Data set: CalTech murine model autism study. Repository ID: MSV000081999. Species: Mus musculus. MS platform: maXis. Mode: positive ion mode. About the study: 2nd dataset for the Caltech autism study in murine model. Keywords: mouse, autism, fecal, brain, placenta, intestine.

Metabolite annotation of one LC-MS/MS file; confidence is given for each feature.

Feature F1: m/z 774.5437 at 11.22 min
97.0650 (6) "C6H9O+"
184.0731 (100) "C5H15NO4P+"
195.0041 (11) "C5H8O6P+"
339.2868 (8) "C21H39O3+"
385.2732 (62) "C25H37O3+"
386.2723 (17)
390.2802 (24)
508.2767 (6) "C27H43NO6P+"
633.5331 (20) "C40H74O3P+"
770.5101 (8)
771.5096 (11)
772.5070 (5)
772.5803 (22)
774.5457 (41) "precursor"
What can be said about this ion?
The ion is C45H77NO7P+. Likely class: Glycerophospholipids.

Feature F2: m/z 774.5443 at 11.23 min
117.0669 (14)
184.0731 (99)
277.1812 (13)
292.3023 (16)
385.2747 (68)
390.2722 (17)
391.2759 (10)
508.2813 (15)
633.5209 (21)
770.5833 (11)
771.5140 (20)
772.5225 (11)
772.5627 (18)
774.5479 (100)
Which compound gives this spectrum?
Unassigned.

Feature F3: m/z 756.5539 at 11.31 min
86.0955 (2)
124.9969 (1)
146.9815 (2)
166.0617 (2)
184.0718 (100) "C5H15NO4P+"
185.0783 (4) "C9H13O4+"
386.0369 (1)
392.2836 (2)
422.7620 (2)
496.3317 (2)
656.7985 (1)
753.5617 (4)
754.5414 (2)
756.5534 (33) "precursor"
Annotation?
C42H79NO8P+; most likely C42H78NO8P as [M+H]+. No structure assigned.

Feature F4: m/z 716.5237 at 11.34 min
95.0860 (8) "C7H11+"
126.0517 (8)
184.0709 (84) "C5H15NO4P+"
186.0778 (6)
204.0851 (6) "C8H14NO5+"
263.2352 (5) "C18H31O+"
264.2783 (8)
337.2711 (6) "C21H37O3+"
366.1335 (7)
407.1602 (6)
575.5016 (100) "C37H67O4+"
576.5055 (42)
577.5076 (6)
716.5287 (24)
What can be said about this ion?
The ion is C39H75NO8P+.

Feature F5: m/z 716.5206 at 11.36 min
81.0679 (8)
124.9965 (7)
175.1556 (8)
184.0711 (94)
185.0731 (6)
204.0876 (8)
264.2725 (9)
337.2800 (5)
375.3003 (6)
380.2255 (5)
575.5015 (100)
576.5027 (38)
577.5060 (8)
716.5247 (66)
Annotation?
Unassigned.

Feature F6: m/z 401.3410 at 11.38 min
83.0476 (5) "C5H7O+"
97.0635 (20) "C6H9O+"
109.0645 (7) "C7H9O+"
123.1145 (8)
163.1110 (8) "C11H15O+"
177.1274 (28) "C12H17O+"
230.1599 (6)
253.2009 (8)
365.3218 (6)
383.3285 (42) "C27H43O+"
384.3338 (7)
390.2753 (7)
399.3324 (6)
401.3386 (100)
Identity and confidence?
The ion is C27H45O2+. Likely class: Steroids and steroid derivatives.
Structure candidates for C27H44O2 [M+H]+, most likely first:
- 25% alfacalcidol, C=C1C(=CC=C2CCCC3(C)C2CCC3C(C)CCCC(C)C)CC(O)CC1O
- 11% 7-alpha-hydroxy-4-cholesten-3-one, CC(C)CCCC(C)C1CCC2C3C(O)CC4=CC(=O)CCC4(C)C3CCC12C
- 5% 7-Dehydrocholesterol 5,6-oxide, CC(C)CCCC(C)C1CCC2C3=CC4OC45CC(O)CCC5(C)C3CCC21C
- 59% other

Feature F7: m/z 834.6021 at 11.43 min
86.0957 (2)
104.1049 (2)
124.9971 (4)
184.0719 (100) "C5H15NO4P+"
185.0709 (3)
186.0815 (3)
422.8695 (1)
577.5202 (9)
647.4965 (3)
651.5307 (4)
830.5499 (3)
831.5687 (2)
832.5924 (15)
834.5995 (28)
Which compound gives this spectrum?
Level 3: PC 40:6 | C48H84NO8P | [M+H]+.

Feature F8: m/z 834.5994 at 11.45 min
124.9982 (6) "C2H6O4P+"
146.9796 (2)
184.0729 (100) "C5H15NO4P+"
185.0755 (8)
186.0774 (2)
577.5175 (5) "C37H69O4+"
578.5144 (3)
651.5328 (2)
652.5388 (2)
747.5015 (2)
830.5615 (5)
831.5692 (5)
832.5862 (24)
834.5986 (29) "precursor"
What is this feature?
phosphatidylcholine; PC 40:6; C48H84NO8P; [M+H]+.

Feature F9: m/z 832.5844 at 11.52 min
124.9990 (4) "C2H6O4P+"
146.9829 (6) "C4H4O4P+"
184.0721 (100) "C5H15NO4P+"
185.0762 (9)
577.5197 (2)
645.4812 (4) "C36H70O7P+"
646.4788 (3)
769.4724 (3)
770.4814 (3)
771.4810 (3)
828.5508 (10)
829.5534 (15)
830.5728 (6)
832.5852 (33) "precursor"
What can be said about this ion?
C48H83NO8P+; most likely C48H82NO8P as [M+H]+. No structure assigned.

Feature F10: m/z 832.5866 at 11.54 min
86.0963 (3)
124.9996 (2)
146.9816 (4)
184.0721 (100) "C5H15NO4P+"
185.0758 (7)
577.5244 (2)
645.4827 (3)
646.4894 (4) "C39H69NO4P+"
769.4607 (2)
770.4799 (2)
828.5464 (5)
829.5588 (6)
830.5676 (5)
832.5876 (20) "precursor"
Annotation?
C48H83NO8P+; most likely C48H82NO8P as [M+H]+. No structure assigned.

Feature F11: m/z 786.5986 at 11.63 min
86.0959 (1)
124.9978 (3)
184.0716 (100) "C5H15NO4P+"
185.0738 (8)
352.2814 (2)
603.5398 (3)
604.5541 (1)
605.4033 (1)
605.5492 (12)
606.5539 (4)
782.5696 (4)
783.5774 (10)
784.5854 (8)
786.5980 (21) "precursor"
What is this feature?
[M+H]+ of PC 36:2, C44H84NO8P (rule-based lipid annotation).

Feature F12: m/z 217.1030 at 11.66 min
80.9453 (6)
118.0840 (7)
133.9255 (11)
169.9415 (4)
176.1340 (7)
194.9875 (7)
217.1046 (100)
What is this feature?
Unknown.

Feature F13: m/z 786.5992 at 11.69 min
124.9991 (5) "C2H6O4P+"
146.9793 (2)
184.0725 (100) "C5H15NO4P+"
185.0757 (9)
267.2769 (2)
601.5026 (1)
603.5357 (3)
604.5417 (1)
605.5504 (13)
606.5515 (5)
782.5887 (5)
783.5745 (7)
784.5793 (9)
786.6010 (25) "precursor"
Annotation?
The ion is C44H85NO8P+.

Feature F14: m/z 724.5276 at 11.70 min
146.9814 (11)
184.0732 (14)
266.2821 (10) "C18H36N+"
269.2240 (9) "C20H29+"
279.2647 (11) "C19H35O+"
361.2723 (95) "C23H37O3+"
362.2756 (30)
364.2603 (31)
365.2604 (9)
484.2821 (15) "C25H43NO6P+"
583.5073 (37) "C39H67O3+"
584.5081 (8)
669.4512 (8)
724.5270 (100) "precursor"
Which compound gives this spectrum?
The ion is C41H75NO7P+.

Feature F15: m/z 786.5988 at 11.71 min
124.9989 (4) "C2H6O4P+"
184.0721 (100) "C5H15NO4P+"
185.0749 (6)
601.5161 (1)
603.5356 (5)
605.5500 (13)
606.5500 (4)
641.5228 (1)
729.4805 (2)
782.5681 (6)
783.5712 (7)
784.5391 (2)
784.5884 (6)
786.6038 (16) "precursor"
Best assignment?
[M+H]+ of PC 36:2, C44H84NO8P (rule-based lipid annotation).

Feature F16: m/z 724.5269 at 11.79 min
123.1161 (6) "C9H15+"
135.1163 (7) "C10H15+"
203.1751 (7)
266.2849 (9)
279.2676 (11) "C19H35O+"
330.2808 (6)
361.2727 (100) "C23H37O3+"
362.2743 (32)
364.2592 (43)
365.2622 (9)
484.2802 (13) "C25H43NO6P+"
583.5085 (26) "C39H67O3+"
584.5097 (16) "C35H71NO3P+"
724.5273 (97) "precursor"
What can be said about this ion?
The ion is C41H75NO7P+.

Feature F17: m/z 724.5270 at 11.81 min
184.0710 (5) "C5H15NO4P+"
203.1773 (9) "C15H23+"
266.2847 (7)
279.2680 (7) "C19H35O+"
361.2728 (77) "C23H37O3+"
362.2781 (24)
364.2604 (42)
365.2607 (7)
484.2821 (9) "C25H43NO6P+"
485.2815 (3)
583.5107 (25)
584.5082 (12)
585.5176 (4)
724.5286 (100) "precursor"
Best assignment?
The ion is C41H75NO7P+.

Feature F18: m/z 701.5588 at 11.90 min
86.0952 (1)
124.9974 (4)
184.0721 (100) "C5H15NO4P+"
185.0754 (6)
701.5585 (32) "precursor"
Best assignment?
C39H78N2O6P+; most likely C39H77N2O6P as [M+H]+. No structure assigned.

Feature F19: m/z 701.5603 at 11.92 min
86.0955 (1)
124.9985 (5)
184.0723 (100) "C5H15NO4P+"
185.0745 (5)
701.5594 (33) "precursor"
Best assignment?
C39H78N2O6P+; most likely C39H77N2O6P as [M+H]+. No structure assigned. Likely class: Sphingolipids.

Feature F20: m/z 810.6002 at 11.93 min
86.0956 (2)
124.9993 (1)
146.9795 (4)
184.0724 (100) "C5H15NO4P+"
185.0735 (6)
186.0788 (1)
526.3284 (1)
622.4875 (1)
623.4940 (2)
806.5576 (8)
807.5687 (7)
808.4856 (1)
808.5825 (13)
810.6010 (15) "precursor"
What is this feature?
C46H85NO8P+; most likely C46H84NO8P as [M+H]+. No structure assigned.

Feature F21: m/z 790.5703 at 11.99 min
124.9991 (4)
166.0617 (2)
184.0724 (100) "C5H15NO4P+"
185.0768 (10)
603.5271 (4)
605.5514 (18)
606.5520 (10)
786.5992 (6)
787.5504 (2)
787.6006 (6)
787.6678 (2)
788.5538 (4)
788.6185 (13)
790.5684 (21) "precursor"
Annotation?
Lipid: PC O-38:7 (C46H80NO7P, [M+H]+).

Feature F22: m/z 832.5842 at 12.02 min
86.0944 (12)
146.9814 (47)
184.0725 (100) "C5H15NO4P+"
627.5338 (7)
647.5030 (20)
648.5096 (13)
649.5126 (28)
650.5114 (9)
651.5344 (16)
771.4950 (15)
773.5087 (24) "C45H74O8P+"
774.5121 (16) "C45H75O8P+•"
830.5642 (77)
832.5861 (83) "precursor"
What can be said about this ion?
C48H83NO8P+; most likely C48H82NO8P as [M+H]+. No structure assigned.

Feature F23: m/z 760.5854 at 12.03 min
124.9992 (1)
146.9808 (4)
184.0723 (100) "C5H15NO4P+"
185.0744 (5)
186.0747 (1)
573.4782 (1)
574.4979 (1)
577.5117 (1)
698.4927 (2)
756.5585 (2)
757.5521 (5)
758.5696 (6)
760.5885 (21) "precursor"
Identity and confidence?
C42H83NO8P+; most likely C42H82NO8P as [M+H]+. No structure assigned.

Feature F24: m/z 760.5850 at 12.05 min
124.9958 (1)
146.9824 (2)
166.0643 (1)
184.0722 (100) "C5H15NO4P+"
185.0760 (6)
186.0768 (1)
552.5021 (1)
756.5425 (2)
757.5522 (6)
758.5690 (9)
760.5835 (33) "precursor"
Identity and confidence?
C42H83NO8P+; most likely C42H82NO8P as [M+H]+. No structure assigned.

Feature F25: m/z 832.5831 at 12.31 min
86.0949 (8) "C5H12N+"
146.9807 (21)
184.0724 (100) "C5H15NO4P+"
647.5008 (9)
649.5153 (21)
650.5184 (9)
651.5356 (15)
771.4987 (8)
772.4933 (6)
773.5069 (20) "C45H74O8P+"
774.5166 (7)
829.5586 (12)
830.5648 (38)
832.5804 (82) "precursor"
Best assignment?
C48H83NO8P+; most likely C48H82NO8P as [M+H]+. No structure assigned. Likely class: Glycerophospholipids.

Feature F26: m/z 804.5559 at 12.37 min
86.0964 (2)
146.9799 (3)
184.0727 (100) "C5H15NO4P+"
185.0743 (5)
621.4818 (4)
623.4944 (2)
745.4731 (2)
784.5899 (1)
800.5592 (2)
801.5441 (2)
801.6786 (3)
802.5765 (4)
802.6881 (2)
804.5526 (30) "precursor"
Identity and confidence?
Lipid PC 38:7 (C46H78NO8P, [M+H]+); chains and positions are not fixed.

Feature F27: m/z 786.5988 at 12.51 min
124.9985 (3)
146.9811 (3)
184.0718 (100) "C5H15NO4P+"
185.0758 (7)
605.5491 (3)
606.5540 (2)
647.5037 (6)
648.5086 (3)
651.5330 (6)
724.4995 (2)
782.5650 (7)
783.5703 (11)
784.5851 (26)
786.6040 (10) "precursor"
Which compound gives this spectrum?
The ion is C44H85NO8P+.

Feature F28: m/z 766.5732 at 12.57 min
86.0961 (2)
101.0695 (7)
124.9989 (4) "C2H6O4P+"
166.0607 (3)
184.0723 (100) "C5H15NO4P+"
185.0753 (13)
186.0814 (4)
627.5276 (7) "C41H71O4+"
628.5380 (3)
762.5902 (3)
763.5209 (4)
763.5959 (6)
764.5232 (2)
766.5708 (32) "precursor"
What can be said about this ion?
ether phosphatidylcholine; PC O-36:5; C44H80NO7P; [M+H]+. Sum composition; the individual chains are not resolved.

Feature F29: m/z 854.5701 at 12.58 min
124.9976 (4)
166.0602 (1)
184.0153 (1)
184.0716 (100) "C5H15NO4P+"
185.0762 (5)
186.0769 (2)
851.0750 (1)
851.4677 (1)
851.5367 (2)
851.6139 (1)
852.6003 (5)
854.5730 (27) "precursor"
Which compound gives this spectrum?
phosphatidylcholine; PC 42:10; C50H80NO8P; [M+H]+.

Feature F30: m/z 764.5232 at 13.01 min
101.0704 (7)
184.0722 (58) "C5H15NO4P+"
185.0755 (6)
282.2803 (5)
330.2829 (5)
341.3033 (16) "C21H41O3+"
623.5018 (100) "C41H67O4+"
624.5078 (46)
627.5333 (76) "C41H71O4+"
628.5379 (19)
760.5875 (13)
761.5834 (16)
762.5923 (10)
764.5213 (73) "precursor"
Identity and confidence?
The ion is C43H75NO8P+.

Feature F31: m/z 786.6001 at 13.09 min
120.9659 (2)
124.9986 (3)
146.9797 (2)
164.0071 (5)
184.0721 (100) "C5H15NO4P+"
185.0736 (5)
605.5469 (2)
645.4842 (5) "C36H70O7P+"
649.5165 (2)
743.4594 (2)
782.5670 (2)
783.5604 (2)
784.5870 (14)
786.6015 (15) "precursor"
Identity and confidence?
PC 36:2, C44H84NO8P, [M+H]+; phosphatidylcholine by its class-specific fragments.

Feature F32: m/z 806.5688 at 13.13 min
86.0950 (5) "C5H12N+"
146.9799 (13)
184.0720 (100) "C5H15NO4P+"
185.0753 (6)
283.9974 (6)
601.5167 (4) "C39H69O4+"
623.5058 (6)
625.5093 (4)
747.4878 (4) "C43H72O8P+"
749.5065 (5) "C43H74O8P+"
802.5345 (5)
803.5468 (6)
804.5438 (3)
806.5688 (52) "precursor"
Best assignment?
C46H81NO8P+; most likely C46H80NO8P as [M+H]+. No structure assigned.

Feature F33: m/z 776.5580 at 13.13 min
146.9809 (10)
184.0731 (100) "C5H15NO4P+"
356.0738 (5)
385.2731 (26) "C25H37O3+"
386.2773 (6)
392.2934 (11) "C27H38NO+"
508.2821 (6) "C27H43NO6P+"
605.5523 (4)
635.5342 (9)
636.5483 (7)
721.4673 (5)
774.5576 (10)
774.6288 (5)
776.5585 (40) "precursor"
Which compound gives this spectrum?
The ion is C45H79NO7P+.

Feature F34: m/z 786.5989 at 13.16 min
86.0948 (1)
124.9987 (2)
184.0723 (100) "C5H15NO4P+"
185.0746 (7)
264.2635 (1)
605.5491 (5)
645.4769 (1)
649.5221 (7)
650.5264 (3)
725.5593 (1)
782.5699 (2)
783.5716 (3)
784.5823 (16)
786.6002 (23) "precursor"
Annotation?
[M+H]+ of PC 36:2, C44H84NO8P (rule-based lipid annotation). Sum composition; the individual chains are not resolved.
